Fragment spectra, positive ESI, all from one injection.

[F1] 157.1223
TALL (33-100%): 121.1013, 71.0495 [C4H7O+ (loss of C5H10O)], 125.0026, 69.0703 [C5H9+ (loss of C4H8O2)], 97.0649 [C6H9O+ (loss of C3H8O)], 111.0805 [C7H11O+ (loss of C2H6O)], 139.0755, 56.9653, 93.0700 [C7H9+ (loss of C2H8O2)], 139.1117 [C9H15O+ (loss of H2O)]
Likely formula C9H16O2 ([M+H]+, ion C9H17O2+). Retention 104 s.

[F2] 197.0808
TALL (33-100%): 151.0391 [C8H7O3+ (loss of C2H6O)], 179.0704 [C10H11O3+ (loss of H2O)] | MEDIUM (8-33%): 125.0597 [C7H9O2+ (loss of C3H4O2)], 73.0287 [C3H5O2+], 197.0808 [C10H13O4+ precursor] | SHORT (0-8%): 137.0961, 182.0574, 151.0749 [C9H11O2+ (loss of CH2O2)], 179.1056
Composition C10H13O4+; not identified further. Likely class: Organooxygen compounds. Retention 107 s.

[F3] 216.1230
TALL (33-100%): 181.0860 [C10H13O3+ (loss of H2O + NH3)], 199.0965 [C10H15O4+ (loss of NH3)] | MEDIUM (8-33%): 163.0755 [C10H11O2+ (loss of 2 H2O + NH3)], 95.0492 [C6H7O+], 139.0753 [C8H11O2+ (loss of C2H7NO2)], 135.0804 [C9H11O+ (loss of CH7NO3)], 143.0703 [C7H11O3+ (loss of C3H7NO)], 99.0441 [C5H7O2+], 111.0805 [C7H11O+], 153.0911 [C9H13O2+ (loss of CH5NO2)]
Composition C10H18NO4+; not identified further. Retention 107 s.

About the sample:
Species: Homo sapiens
Instrument: Q Exactive
This injection: extract: ethanol-water (9:1); method: C18 positive ESI, Q Exactive; material: vagina; clinical group: healthy
Data set: Amerindians UrbanizationGradient
Repository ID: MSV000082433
